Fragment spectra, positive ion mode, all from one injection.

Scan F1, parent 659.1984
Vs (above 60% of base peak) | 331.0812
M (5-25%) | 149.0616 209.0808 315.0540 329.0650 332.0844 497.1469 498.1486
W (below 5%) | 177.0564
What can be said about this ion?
No confident match or formula. Elutes at 3.2 min.

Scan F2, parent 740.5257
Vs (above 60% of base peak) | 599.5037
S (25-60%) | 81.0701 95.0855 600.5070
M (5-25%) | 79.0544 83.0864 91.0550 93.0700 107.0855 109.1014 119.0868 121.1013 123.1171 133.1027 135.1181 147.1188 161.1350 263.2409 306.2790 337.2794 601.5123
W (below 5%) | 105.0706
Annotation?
Fragments are those of a phosphatidylethanolamine. Mass fits PE 36:4, C41H74NO8P, as [M+H]+. Sum composition; the individual chains are not resolved. Elutes at 3.6 min.
Annotated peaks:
- 599.5037 C39H67O4+
- 306.2790 C20H36NO+
- 123.1171 C9H15+
- 121.1013 C9H13+
- 109.1014 C8H13+
- 107.0855 C8H11+
- 95.0855 C7H11+
- 93.0700 C7H9+
- 91.0550 C7H7+
- 83.0864 C6H11+
- 81.0701 C6H9+
- 79.0544 C6H7+

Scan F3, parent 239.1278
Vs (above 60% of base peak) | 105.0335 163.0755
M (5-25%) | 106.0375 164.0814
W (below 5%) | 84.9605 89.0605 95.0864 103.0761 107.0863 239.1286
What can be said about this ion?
Ion C13H19O4+, likely [M+H]+ of C13H18O4; structure open. Class: Benzene and substituted derivatives. Estimated probability 0.95. Elutes at 3.7 min.
Annotated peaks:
- 239.1286 precursor
- 163.0755 C10H11O2+ (C3H8O2 lost)
- 107.0863 C8H11+
- 105.0335 C7H5O+

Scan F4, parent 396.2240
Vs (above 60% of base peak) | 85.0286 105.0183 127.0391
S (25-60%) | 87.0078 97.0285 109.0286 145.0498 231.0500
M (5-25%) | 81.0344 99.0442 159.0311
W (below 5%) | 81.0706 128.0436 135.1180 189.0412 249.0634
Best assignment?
Ion C17H34NO9+, likely [M+NH4]+ of C17H30O9; structure open. Class: Fatty Acyls. Estimated probability 1.00. Elutes at 3.6 min.
Structure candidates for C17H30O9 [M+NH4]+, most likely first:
- CCCCCCCCOC1OC(COC(=O)CC(=O)O)C(O)C(O)C1O (in silico): 0.17
- not listed: 0.83
Annotated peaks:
- 159.0311 C9H5NO2+•
- 145.0498 C6H9O4+
- 127.0391 C6H7O3+
- 109.0286 C6H5O2+
- 105.0183 C3H5O4+
- 99.0442 C5H7O2+
- 97.0285 C5H5O2+
- 87.0078 C3H3O3+
- 85.0286 C4H5O2+
- 81.0344 C5H5O+

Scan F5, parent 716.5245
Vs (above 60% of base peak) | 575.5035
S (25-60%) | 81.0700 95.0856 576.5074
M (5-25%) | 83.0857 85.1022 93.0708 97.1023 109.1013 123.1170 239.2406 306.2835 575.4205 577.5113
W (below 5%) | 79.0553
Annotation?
Lipid: PE 34:2 (C39H74NO8P, [M+H]+). Elutes at 3.7 min.
Annotated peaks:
- 575.5035 C37H67O4+
- 123.1170 C9H15+
- 109.1013 C8H13+
- 95.0856 C7H11+
- 93.0708 C7H9+
- 85.1022 C6H13+
- 83.0857 C6H11+
- 81.0700 C6H9+
- 79.0553 C6H7+

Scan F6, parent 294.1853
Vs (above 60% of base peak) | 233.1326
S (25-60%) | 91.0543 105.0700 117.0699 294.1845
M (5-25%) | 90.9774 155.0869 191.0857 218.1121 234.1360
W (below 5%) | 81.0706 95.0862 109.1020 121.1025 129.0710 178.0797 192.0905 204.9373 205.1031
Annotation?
Ion formula C20H24NO+; adduct and structure open. Class: Dibenzocycloheptenes. Estimated probability 1.00. Elutes at 3.9 min.
Annotated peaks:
- 294.1845 precursor
- 233.1326 C18H17+ (C2H7NO lost)
- 191.0857 C15H11+
- 117.0699 C9H9+
- 105.0700 C8H9+
- 95.0862 C7H11+
- 91.0543 C7H7+
- 81.0706 C6H9+

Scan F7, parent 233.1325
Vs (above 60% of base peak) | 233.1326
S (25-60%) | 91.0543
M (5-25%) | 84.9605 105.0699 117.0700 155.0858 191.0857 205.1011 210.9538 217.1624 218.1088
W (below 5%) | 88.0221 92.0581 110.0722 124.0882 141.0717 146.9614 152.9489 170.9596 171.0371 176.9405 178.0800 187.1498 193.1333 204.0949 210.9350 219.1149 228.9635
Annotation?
Ion formula C18H17+; adduct and structure open. Estimated probability 1.00. Elutes at 3.8 min.
Structure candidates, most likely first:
- C=CC=C1c2ccccc2CCc2ccccc21 as [M+H]+: 0.11
- OCCC=C1c2ccccc2CCc2ccccc21 as [M+H-H2O]+: 0.03
- not listed: 0.86
Annotated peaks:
- 233.1326 precursor
- 218.1088 C17H14+•
- 205.1011 C16H13+ (C2H4 lost)
- 191.0857 C15H11+ (C3H6 lost)
- 155.0858 C12H11+ (C6H6 lost)
- 117.0700 C9H9+
- 105.0699 C8H9+
- 91.0543 C7H7+

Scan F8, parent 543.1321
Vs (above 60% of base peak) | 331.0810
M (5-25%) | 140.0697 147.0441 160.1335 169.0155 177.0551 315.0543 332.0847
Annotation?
Unassigned. Elutes at 3.6 min.

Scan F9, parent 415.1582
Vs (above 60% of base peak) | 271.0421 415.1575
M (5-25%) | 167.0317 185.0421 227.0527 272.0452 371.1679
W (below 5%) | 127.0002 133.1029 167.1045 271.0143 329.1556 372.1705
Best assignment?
Ion C17H28NaO10+, likely [M+Na]+ of C17H28O10; structure open. Estimated probability 0.94. Elutes at 3.4 min.
Structure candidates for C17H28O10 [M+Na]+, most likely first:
- CCCCCCCC(=O)OC1OC(COC(=O)CC(=O)O)C(O)C(O)C1O (in silico): 0.19
- not listed: 0.81
Annotated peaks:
- 415.1575 precursor
- 371.1679 C16H28NaO8+ (CO2 lost)
- 271.0421 C9H12NaO8+
- 227.0527 C8H12NaO6+
- 185.0421 C6H10NaO5+
- 167.1045 C8H16NaO2+
- 167.0317 C6H8NaO4+
- 127.0002 C3H4NaO4+

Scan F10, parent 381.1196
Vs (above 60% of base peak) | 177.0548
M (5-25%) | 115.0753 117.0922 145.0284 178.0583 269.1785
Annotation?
Ion formula C18H21O9+; adduct and structure open. Class: Cinnamic acids and derivatives. Estimated probability 0.96. Elutes at 3.2 min.
Annotated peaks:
- 177.0548 C10H9O3+
- 145.0284 C9H5O2+
- 115.0753 C6H11O2+

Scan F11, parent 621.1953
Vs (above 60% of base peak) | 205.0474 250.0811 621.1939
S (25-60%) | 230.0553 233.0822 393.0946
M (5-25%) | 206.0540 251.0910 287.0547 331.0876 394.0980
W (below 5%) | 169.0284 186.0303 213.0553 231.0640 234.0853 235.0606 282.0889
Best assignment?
Ion C31H34NaO12+, likely [M+Na]+ of C31H34O12; structure open. Estimated probability 0.98. Elutes at 3.6 min.
Structure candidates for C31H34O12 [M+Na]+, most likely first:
- COc1cc(C(O)C(CO)Oc2c(OC)cc(C3Oc4c(O)cc(C=CC=O)cc4C3CO)cc2OC)cc(OC)c1O (in silico): 0.12
- COc1cc(C(O)C(CO)Oc2c(OC)cc(C3Oc4c(OC)cc(C=CC(=O)O)cc4C3CO)cc2OC)ccc1O (in silico): 0.03
- not listed: 0.85
Annotated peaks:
- 621.1939 precursor
- 393.0946 C20H18NaO7+
- 331.0876 C10H19O12+
- 287.0547 C15H11O6+
- 251.0910 C13H15O5+
- 250.0811 C11H15NaO5+•
- 230.0553 C11H11NaO4+•
- 213.0553 C13H9O3+
- 205.0474 C9H10NaO4+

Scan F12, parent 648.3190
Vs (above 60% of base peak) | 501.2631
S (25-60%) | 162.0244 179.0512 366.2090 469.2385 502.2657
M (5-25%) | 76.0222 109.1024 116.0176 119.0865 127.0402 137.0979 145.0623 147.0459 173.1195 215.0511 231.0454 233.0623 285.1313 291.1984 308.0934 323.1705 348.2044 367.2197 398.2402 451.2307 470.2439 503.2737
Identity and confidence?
No annotation. Elutes at 3.7 min.

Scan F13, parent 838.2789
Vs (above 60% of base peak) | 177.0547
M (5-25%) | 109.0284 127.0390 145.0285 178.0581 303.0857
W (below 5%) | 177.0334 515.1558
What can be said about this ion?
Smiglaside C (Not validated), COc1cc(C=CC(=O)OCC2OC(CO)(OC3OC(COC(C)=O)C(OC(C)=O)C(O)C3OC(C)=O)C(OC(=O)C=Cc3ccc(O)c(OC)c3)C2O)ccc1O or a close isomer (C38H44O20, [M+NH4]+). Class: Carboxylic acids and derivatives. Estimated probability 0.98. Elutes at 3.7 min.
Structure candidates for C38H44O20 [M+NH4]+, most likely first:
- Smiglaside C (Not validated), COc1cc(C=CC(=O)OCC2OC(CO)(OC3OC(COC(C)=O)C(OC(C)=O)C(O)C3OC(C)=O)C(OC(=O)C=Cc3ccc(O)c(OC)c3)C2O)ccc1O: 0.35
- COc1cc(C=CC(=O)OCC2OC(COC(C)=O)(OC3OC(COC(C)=O)C(O)C(O)C3O)C(OC(=O)C=Cc3ccc(O)c(OC)c3)C2OC(C)=O)ccc1O: 0.03
- not listed: 0.62
Annotated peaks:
- 515.1558 C26H27O11+
- 303.0857 C16H15O6+
- 177.0547 C10H9O3+
- 145.0285 C9H5O2+
- 127.0390 C6H7O3+
- 109.0284 C6H5O2+

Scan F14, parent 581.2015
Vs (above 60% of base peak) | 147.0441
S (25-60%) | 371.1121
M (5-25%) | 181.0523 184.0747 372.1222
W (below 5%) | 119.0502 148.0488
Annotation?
Unknown. Elutes at 3.6 min.

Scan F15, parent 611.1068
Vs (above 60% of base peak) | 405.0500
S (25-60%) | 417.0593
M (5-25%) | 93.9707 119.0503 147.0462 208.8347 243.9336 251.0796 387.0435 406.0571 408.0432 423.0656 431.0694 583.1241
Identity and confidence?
No annotation. Elutes at 3.8 min.

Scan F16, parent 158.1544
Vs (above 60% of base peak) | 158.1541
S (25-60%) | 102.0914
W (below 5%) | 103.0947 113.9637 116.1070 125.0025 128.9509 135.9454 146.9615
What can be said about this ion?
Ion C9H20NO+, likely [M+H]+ of C9H19NO; structure open. Estimated probability 0.97. Elutes at 4.0 min.
Annotated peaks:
- 158.1541 precursor
- 102.0914 C5H12NO+ (C4H8 lost)

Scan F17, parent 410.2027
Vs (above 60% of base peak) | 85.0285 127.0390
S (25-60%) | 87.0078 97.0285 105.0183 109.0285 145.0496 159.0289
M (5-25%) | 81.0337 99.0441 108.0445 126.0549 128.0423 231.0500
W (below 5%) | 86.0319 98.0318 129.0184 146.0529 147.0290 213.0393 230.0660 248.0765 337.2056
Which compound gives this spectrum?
Ion C17H32NO10+, likely [M+NH4]+ of C17H28O10; structure open. Estimated probability 0.91. Elutes at 3.4 min.
Structure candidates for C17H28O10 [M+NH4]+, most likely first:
- CCCCCCCC(=O)OC1OC(COC(=O)CC(=O)O)C(O)C(O)C1O (in silico): 0.19
- not listed: 0.81
Annotated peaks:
- 248.0765 C9H14NO7+
- 213.0393 C9H9O6+
- 159.0289 C6H7O5+
- 147.0290 C5H7O5+
- 145.0496 C6H9O4+
- 129.0184 C5H5O4+
- 127.0390 C6H7O3+
- 109.0285 C6H5O2+
- 105.0183 C3H5O4+
- 99.0441 C5H7O2+
- 97.0285 C5H5O2+
- 87.0078 C3H3O3+
- 85.0285 C4H5O2+
- 81.0337 C5H5O+

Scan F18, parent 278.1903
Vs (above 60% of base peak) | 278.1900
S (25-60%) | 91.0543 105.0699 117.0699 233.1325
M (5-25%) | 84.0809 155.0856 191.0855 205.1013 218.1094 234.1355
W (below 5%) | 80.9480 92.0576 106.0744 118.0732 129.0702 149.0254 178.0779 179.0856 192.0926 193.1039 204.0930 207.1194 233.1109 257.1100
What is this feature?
Ion formula C20H24N+; adduct and structure open. Class: Dibenzocycloheptenes. Estimated probability 1.00. Elutes at 3.9 min.
Annotated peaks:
- 278.1900 precursor
- 233.1325 C18H17+ (C2H7N lost)
- 218.1094 C17H14+•
- 205.1013 C16H13+ (C4H11N lost)
- 191.0855 C15H11+ (C5H13N lost)
- 179.0856 C14H11+ (C6H13N lost)
- 155.0856 C12H11+
- 129.0702 C10H9+
- 117.0699 C9H9+
- 105.0699 C8H9+
- 91.0543 C7H7+
- 84.0809 C5H10N+

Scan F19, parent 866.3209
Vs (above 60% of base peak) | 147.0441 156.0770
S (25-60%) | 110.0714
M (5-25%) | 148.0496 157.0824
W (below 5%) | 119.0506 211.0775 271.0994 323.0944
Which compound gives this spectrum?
Not annotated. Elutes at 3.8 min.

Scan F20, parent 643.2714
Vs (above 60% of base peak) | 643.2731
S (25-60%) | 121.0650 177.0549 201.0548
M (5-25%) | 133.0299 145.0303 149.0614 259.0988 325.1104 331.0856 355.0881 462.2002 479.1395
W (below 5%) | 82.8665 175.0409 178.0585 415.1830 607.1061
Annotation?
No annotation. Elutes at 3.5 min.

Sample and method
Species: Zea mays with Bacillus subtilis
MS platform: Q-Exactive
Study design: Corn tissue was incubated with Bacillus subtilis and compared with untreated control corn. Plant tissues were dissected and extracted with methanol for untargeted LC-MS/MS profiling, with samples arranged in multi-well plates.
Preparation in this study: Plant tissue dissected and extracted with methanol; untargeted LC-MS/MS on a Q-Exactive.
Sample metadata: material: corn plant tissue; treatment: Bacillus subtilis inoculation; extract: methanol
Data set: Corn-Bacillus Interaction V
